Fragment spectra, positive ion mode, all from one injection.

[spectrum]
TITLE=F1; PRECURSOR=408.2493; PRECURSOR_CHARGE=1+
60.055;95
72.055;211
131.085;89 <C10H11+>
188.107;83 <C12H14NO+>
273.185;82 <C18H25O2+>
330.206;87 <C20H28NO3+ loss of CH6N2O2>
344.233;360 <C20H30N3O2+ loss of CH2O2 + H2O>
372.228;235 <C21H30N3O3+ loss of 2 H2O>
390.239;1000 <C21H32N3O4+ loss of H2O>
408.249;608 <C21H34N3O5+ precursor>
Interpretation: Likely formula C21H33N3O5 ([M+H]+, ion C21H34N3O5+). (p = 0.99). Retention 196 s.

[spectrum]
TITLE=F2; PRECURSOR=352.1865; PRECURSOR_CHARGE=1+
60.056;599
82.065;22
83.049;144 <C5H7O+>
100.076;43 <C5H10NO+>
105.033;130 <C7H5O+>
124.087;20
142.097;246 <C6H12N3O+>
149.060;1000 <C9H9O2+>
211.096;138 <C11H15O4+>
352.182;63
Interpretation: Ion formula probably C17H26N3O5+. (p = 0.83). Retention 203 s.

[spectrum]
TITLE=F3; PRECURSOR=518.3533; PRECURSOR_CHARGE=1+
57.034;51 <C3H5O+>
59.050;914 <C3H7O+>
60.056;136
87.044;57 <C4H7O2+>
89.060;1000 <C4H9O2+>
117.091;348 <C6H13O2+>
133.086;700 <C6H13O3+>
175.133;66 <C9H19O3+>
177.112;175 <C8H17O4+>
327.201;162 <C14H31O8+>
Interpretation: Likely formula C23H48O11 ([M+NH4]+, ion C23H52NO11+). Likely class: Organooxygen compounds. (p = 0.96). Retention 204 s.
Candidates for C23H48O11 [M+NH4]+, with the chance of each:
CC(CO)OCC(C)OCC(C)OCCOCCOCCOCCOCCOCCOCCO (in silico): 0.16
other: 0.84

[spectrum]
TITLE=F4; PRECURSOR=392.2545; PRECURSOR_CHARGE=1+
60.056;327
81.070;91 <C6H9+>
107.086;64 <C8H11+>
145.101;86 <C11H13+>
296.201;373 <C20H26NO+ loss of CH8N2O3>
314.211;1000 <C20H28NO2+ loss of CH6N2O2>
332.222;393 <C20H30NO3+ loss of CH4N2O>
356.232;100
374.243;233 <C21H32N3O3+ loss of H2O>
392.255;978 <C21H34N3O4+ precursor>
Interpretation: Likely formula C21H33N3O4 ([M+H]+, ion C21H34N3O4+). (p = 0.79). Retention 205 s.

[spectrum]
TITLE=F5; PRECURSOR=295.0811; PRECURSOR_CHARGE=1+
69.034;71 <C4H5O+>
81.034;441 <C5H5O+>
99.044;62 <C5H7O2+>
109.028;251 <C6H5O2+>
111.044;44 <C6H7O2+>
125.060;70 <C7H9O2+>
151.039;1000 <C8H7O3+>
153.091;38
169.050;74 <C8H9O4+>
295.081;326 <C14H15O7+ precursor>
Interpretation: The ion is C14H15O7+. (p = 0.99). Retention 210 s.

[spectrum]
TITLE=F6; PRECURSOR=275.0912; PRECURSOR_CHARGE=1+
119.085;182 <C9H11+>
133.076;207
147.117;285
171.117;265
189.127;301
217.049;256 <C12H9O4+ loss of C3H6O>
232.073;263 <C13H12O4+•>
247.096;595 <C14H15O4+ loss of CO>
257.190;214
275.091;1000 <C15H15O5+ precursor>
Interpretation: The ion is C15H15O5+. (p = 0.92). Retention 211 s.

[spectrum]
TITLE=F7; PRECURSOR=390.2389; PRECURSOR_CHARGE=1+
60.056;310
144.081;114 <C10H10N+>
145.101;82 <C11H13+>
180.113;78 <C9H14N3O+>
188.107;181 <C12H14NO+>
295.170;70 <C20H23O2+ loss of CH9N3O2>
312.196;206 <C20H26NO2+ loss of CH6N2O2>
330.206;1000 <C20H28NO3+ loss of CH4N2O>
372.228;190 <C21H30N3O3+ loss of H2O>
390.239;823 <C21H32N3O4+ precursor>
Interpretation: Ion formula probably C21H32N3O4+. (p = 0.83). Retention 218 s.

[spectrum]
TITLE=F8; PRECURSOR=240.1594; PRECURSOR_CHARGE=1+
84.044;111 <C4H6NO+>
86.060;199 <C4H8NO+>
87.044;168 <C4H7O2+>
137.096;77 <C9H13O+>
154.123;739 <C9H16NO+ loss of C4H6O2>
166.086;103 <C9H12NO2+ loss of C4H10O>
194.154;302 <C12H20NO+ loss of CH2O2>
208.143;61
222.149;1000 <C13H20NO2+ loss of H2O>
240.159;539 <C13H22NO3+ precursor>
Interpretation: Likely formula C13H21NO3 ([M+H]+, ion C13H22NO3+). (p = 0.78). Retention 221 s.

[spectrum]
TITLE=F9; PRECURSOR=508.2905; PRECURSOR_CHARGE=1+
58.066;457 <C3H8N+>
105.070;55 <C8H9+>
118.086;1000 <C5H12NO2+>
131.085;60 <C10H11+>
145.101;75 <C11H13+>
147.117;46 <C11H15+>
157.101;71 <C12H13+>
175.111;73 <C12H15O+>
209.132;68
508.290;314 <C27H42NO8+ precursor>
Interpretation: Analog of Colforsin daropate (C=CC1(C)CC(=O)C2(O)C(C)(O1)C(OC(C)=O)C(OC(=O)CCN(C)C)C1C(C)(C)CCC(O)C12C); mass difference -2.0157, -H2. Likely C27H41NO8, observed as [M+H]+. The scaffold is a hypothesis. Retention 226 s.

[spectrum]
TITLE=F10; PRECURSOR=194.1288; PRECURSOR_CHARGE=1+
98.035;74 <C3H4N3O+ loss of C7H12>
100.050;33
107.085;28
124.050;1000 <C5H6N3O+ loss of C5H10>
124.112;131 <C8H14N+ loss of C2H2N2O>
125.058;47
135.044;81
166.134;33
176.151;33
194.130;423 <C10H16N3O+ precursor>
Interpretation: The ion is C10H16N3O+. (p = 0.97). Retention 228 s.

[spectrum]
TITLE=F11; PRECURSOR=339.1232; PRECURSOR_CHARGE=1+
219.081;144 <C16H11O+>
229.086;468 <C14H13O3+>
236.082;171 <C16H12O2+•>
247.075;158 <C17H11O2+ loss of C3H8O3>
251.107;663 <C17H15O2+ loss of C3H4O3>
264.078;486 <C17H12O3+•>
279.101;384 <C18H15O3+ loss of C2H4O2>
307.096;1000 <C19H15O4+ loss of CH4O>
308.105;175 <C19H16O4+•>
339.122;651 <C20H19O5+ precursor>
Interpretation: The ion is C20H19O5+. (p = 1.00). Retention 229 s.

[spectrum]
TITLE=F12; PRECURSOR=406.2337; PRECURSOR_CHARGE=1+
60.056;1000
125.096;124 <C8H13O+>
131.085;156 <C10H11+>
159.080;179 <C11H11O+>
265.159;103 <C19H21O+>
283.169;60 <C19H23O2+>
311.164;446 <C20H23O3+ loss of CH9N3O2>
329.174;328 <C20H25O4+ loss of CH7N3O>
388.223;456 <C21H30N3O4+ loss of H2O>
406.233;666 <C21H32N3O5+ precursor>
Interpretation: Ion formula probably C21H32N3O5+. (p = 0.63). Retention 229 s.

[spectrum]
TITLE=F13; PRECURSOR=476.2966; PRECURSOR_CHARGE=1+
60.056;422
95.086;184 <C7H11+>
97.101;131 <C7H13+>
125.096;93 <C8H13O+>
140.107;395 <C8H14NO+>
154.123;66 <C9H16NO+>
214.144;67 <C11H20NO3+>
227.128;67 <C12H19O4+>
402.249;302 <C20H36NO7+ loss of C2H6N2O>
444.270;1000 <C21H38N3O7+ loss of CH4O>
Interpretation: Likely formula C22H41N3O8 ([M+H]+, ion C22H42N3O8+). (p = 0.91). Retention 233 s.

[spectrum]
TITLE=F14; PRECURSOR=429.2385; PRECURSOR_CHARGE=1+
59.050;130 <C3H7O+>
60.056;64
69.070;63 <C5H9+>
184.112;123 <C13H14N+>
228.102;77 <C14H14NO2+>
243.149;78 <C15H19N2O+>
270.112;173 <C16H16NO3+>
287.139;1000 <C16H19N2O3+>
411.227;82 <C24H31N2O4+ loss of H2O>
429.238;573 <C24H33N2O5+ precursor>
Interpretation: The ion is C24H33N2O5+. (p = 0.99). Retention 234 s.

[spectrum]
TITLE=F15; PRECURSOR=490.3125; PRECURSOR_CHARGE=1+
60.056;487
97.101;82 <C7H13+>
109.101;148 <C8H13+>
125.096;128 <C8H13O+>
154.123;562 <C9H16NO+>
189.112;93 <C9H17O4+>
228.160;97 <C12H22NO3+>
246.170;86 <C12H24NO4+>
416.264;295 <C21H38NO7+ loss of C2H6N2O>
458.286;1000 <C22H40N3O7+ loss of CH4O>
Interpretation: Likely formula C23H43N3O8 ([M+H]+, ion C23H44N3O8+). (p = 0.93). Retention 244 s.

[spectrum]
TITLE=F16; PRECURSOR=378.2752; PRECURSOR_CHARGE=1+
60.056;1000
81.070;58 <C6H9+>
109.101;119 <C8H13+>
282.222;210 <C20H28N+ loss of CH8N2O3>
300.232;354 <C20H30NO+ loss of CH6N2O2>
318.244;62
324.244;122 <C21H30N3+ loss of 3 H2O>
342.254;803 <C21H32N3O+ loss of 2 H2O>
360.264;463 <C21H34N3O2+ loss of H2O>
378.275;198 <C21H36N3O3+ precursor>
Interpretation: Likely formula C21H35N3O3 ([M+H]+, ion C21H36N3O3+). (p = 0.85). Retention 247 s.

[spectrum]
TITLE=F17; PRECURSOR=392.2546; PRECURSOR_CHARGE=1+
60.056;1000
72.056;44
95.086;30
133.101;87 <C10H13+>
145.101;102 <C11H13+>
314.211;118 <C20H28NO2+ loss of CH6N2O2>
332.223;44
356.233;96 <C21H30N3O2+ loss of 2 H2O>
374.244;751 <C21H32N3O3+ loss of H2O>
392.256;205 <C21H34N3O4+ precursor>
Interpretation: Likely formula C21H33N3O4 ([M+H]+, ion C21H34N3O4+). (p = 0.81). Retention 247 s.

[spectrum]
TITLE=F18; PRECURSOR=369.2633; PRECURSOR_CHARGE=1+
67.055;811 <C5H7+>
69.070;706 <C5H9+>
81.070;947 <C6H9+>
93.070;866 <C7H9+>
95.086;883 <C7H11+>
107.085;720 <C8H11+>
109.101;778 <C8H13+>
121.101;636 <C9H13+>
277.216;1000 <C18H29O2+ loss of C3H8O3>
369.262;620 <C21H37O5+ precursor>
Interpretation: Ion formula probably C21H37O5+. (p = 0.80). Retention 253 s.

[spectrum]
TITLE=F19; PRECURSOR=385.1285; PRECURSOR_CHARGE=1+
60.056;244
95.086;139 <C7H11+>
109.101;107 <C8H13+>
153.055;274 <C8H9O3+>
267.101;150 <C17H15O3+>
295.097;108 <C18H15O4+ loss of C3H6O3>
307.096;372 <C19H15O4+ loss of C2H6O3>
323.092;279 <C19H15O5+ loss of C2H6O2>
367.127;161
385.128;1000 <C21H21O7+ precursor>
Interpretation: The ion is C21H21O7+. (p = 0.97). Retention 255 s.

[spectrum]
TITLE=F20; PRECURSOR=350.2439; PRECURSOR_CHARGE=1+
110.071;24 <C5H8N3+>
164.118;29 <C9H14N3+>
166.134;39 <C9H16N3+>
180.150;220 <C10H18N3+>
206.129;35 <C11H16N3O+>
217.157;15
296.212;32 <C19H26N3+ loss of 3 H2O>
314.223;94 <C19H28N3O+ loss of 2 H2O>
332.233;212 <C19H30N3O2+ loss of H2O>
350.243;1000 <C19H32N3O3+ precursor>
Interpretation: Likely formula C19H31N3O3 ([M+H]+, ion C19H32N3O3+). (p = 0.92). Retention 256 s.

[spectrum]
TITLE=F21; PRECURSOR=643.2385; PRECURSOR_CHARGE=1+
131.049;94 <C9H7O+>
163.075;92 <C10H11O2+>
167.070;842 <C9H11O3+>
173.060;164 <C11H9O2+>
181.050;1000 <C9H9O4+ from *C(=O)c1cc(OC)c(O)c(OC)c1>
191.070;845 <C11H11O3+>
233.081;88 <C13H13O4+>
235.096;89 <C13H15O4+>
263.092;89 <C14H15O5+>
417.154;247 <C22H25O8+>
Interpretation: C33H38O13, seen as [M+H]+. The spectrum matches HDPP-syringaresinol, COc1cc(C(=O)C(CO)Oc2c(OC)cc(C3OCC4C(c5cc(OC)c(O)c(OC)c5)OCC34)cc2OC)cc(OC)c1O (MSI level 2). Stereochemistry is not determined. Retention 256 s.

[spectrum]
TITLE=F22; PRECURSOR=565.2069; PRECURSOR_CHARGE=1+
133.028;363 <C8H5O2+>
137.060;130 <C8H9O2+>
149.060;102 <C9H9O2+>
151.075;133 <C9H11O2+>
165.055;90 <C9H9O3+>
167.070;1000 <C9H11O3+>
181.050;264 <C9H9O4+>
191.070;366 <C11H11O3+>
203.070;88 <C12H11O3+>
329.101;140 <C18H17O6+>
Interpretation: The ion is C31H33O10+. (p = 0.93). Retention 258 s.

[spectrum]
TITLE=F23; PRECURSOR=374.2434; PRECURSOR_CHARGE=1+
56.050;87 <C3H6N+>
60.056;108
145.101;66 <C11H13+>
147.080;115 <C10H11O+>
172.112;61 <C12H14N+>
173.096;133 <C12H13O+>
190.122;57 <C12H16NO+>
314.211;110 <C20H28NO2+ loss of CH4N2O>
332.222;60 <C20H30NO3+ loss of CH2N2>
374.244;1000 <C21H32N3O3+ precursor>
Interpretation: Ion formula probably C21H32N3O3+. This ion alone may not settle the call. (p = 0.69). Retention 259 s.

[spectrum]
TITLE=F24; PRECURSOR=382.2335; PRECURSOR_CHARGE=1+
56.050;41 <C3H6N+>
60.056;580
83.086;31
95.086;107 <C7H11+>
112.112;91 <C7H14N+>
130.123;729 <C7H16NO+>
149.060;91 <C9H9O2+>
155.118;747 <C8H15N2O+>
172.144;1000 <C8H18N3O+>
382.232;89 <C19H32N3O5+ precursor>
Interpretation: Formula C19H31N3O5 ([M+H]+), rings plus double bonds: 6. No structure assigned. Retention 263 s.

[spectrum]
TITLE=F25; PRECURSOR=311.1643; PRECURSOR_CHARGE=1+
125.096;1000 <C8H13O+>
131.085;983 <C10H11+>
159.080;401 <C11H11O+>
171.117;104 <C13H15+>
181.101;261 <C14H13+>
197.096;105 <C14H13O+>
237.164;123 <C18H21+ loss of C2H2O3>
255.174;130 <C18H23O+ loss of C2O2>
265.158;189 <C19H21O+ loss of CH2O2>
311.163;123 <C20H23O3+ precursor>
Interpretation: The ion is C20H23O3+. (p = 0.99). Retention 267 s.

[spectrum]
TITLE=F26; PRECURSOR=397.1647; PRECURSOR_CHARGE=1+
123.044;202 <C7H7O2+>
147.044;153 <C9H7O2+>
151.039;155 <C8H7O3+>
163.039;140 <C9H7O3+>
165.055;91 <C9H9O3+>
175.039;864 <C10H7O3+>
205.049;105 <C11H9O4+>
245.117;1000 <C15H17O3+>
327.086;299 <C18H15O6+ loss of C5H10>
397.165;349 <C23H25O6+ precursor>
Interpretation: Ion formula probably C23H25O6+. (p = 0.68). Retention 271 s.

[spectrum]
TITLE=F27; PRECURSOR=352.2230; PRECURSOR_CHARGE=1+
60.056;382
95.086;13
100.112;1000 <C6H14N+>
105.033;72 <C7H5O+>
142.134;580 <C7H16N3+>
149.060;492 <C9H9O2+>
182.165;16
292.227;38
310.238;15
334.249;23
Interpretation: Likely formula C18H29N3O4 ([M+H]+, ion C18H30N3O4+). (p = 0.74). Retention 272 s.

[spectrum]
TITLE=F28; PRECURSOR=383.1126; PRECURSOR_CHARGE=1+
109.101;60
265.085;68 <C17H13O3+>
277.086;234 <C18H13O3+>
293.080;78
305.081;586 <C19H13O4+ loss of C2H6O3>
307.096;92 <C19H15O4+ loss of C2H4O3>
321.075;140 <C19H13O5+ loss of C2H6O2>
323.092;123 <C19H15O5+ loss of C2H4O2>
335.091;61 <C20H15O5+ loss of CH4O2>
383.112;1000 <C21H19O7+ precursor>
Interpretation: The ion is C21H19O7+. (p = 1.00). Retention 273 s.

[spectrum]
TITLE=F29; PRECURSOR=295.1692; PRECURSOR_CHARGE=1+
69.070;244 <C5H9+>
105.070;208 <C8H9+>
107.086;182 <C8H11+>
131.086;227 <C10H11+>
143.086;300 <C11H11+>
171.080;200 <C12H11O+>
239.107;586 <C16H15O2+ loss of C4H8>
249.164;344 <C19H21+ loss of CH2O2>
267.174;641 <C19H23O+ loss of CO>
295.169;1000 <C20H23O2+ precursor>
Interpretation: The ion is C20H23O2+. (p = 1.00). Retention 277 s.

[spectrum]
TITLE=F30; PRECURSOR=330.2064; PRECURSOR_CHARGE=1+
69.070;99 <C5H9+>
144.081;673 <C10H10N+>
145.065;59 <C10H9O+>
160.112;233 <C11H14N+>
170.096;81 <C12H12N+>
188.107;626 <C12H14NO+>
284.200;43 <C19H26NO+ loss of CH2O2>
302.212;73 <C19H28NO2+ loss of CO>
312.196;51 <C20H26NO2+ loss of H2O>
330.206;1000 <C20H28NO3+ precursor>
Interpretation: The ion is C20H28NO3+. (p = 0.99). Retention 278 s.

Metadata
Source given for the study: environmental samples
Mass spectrometer: Q Exactive
Study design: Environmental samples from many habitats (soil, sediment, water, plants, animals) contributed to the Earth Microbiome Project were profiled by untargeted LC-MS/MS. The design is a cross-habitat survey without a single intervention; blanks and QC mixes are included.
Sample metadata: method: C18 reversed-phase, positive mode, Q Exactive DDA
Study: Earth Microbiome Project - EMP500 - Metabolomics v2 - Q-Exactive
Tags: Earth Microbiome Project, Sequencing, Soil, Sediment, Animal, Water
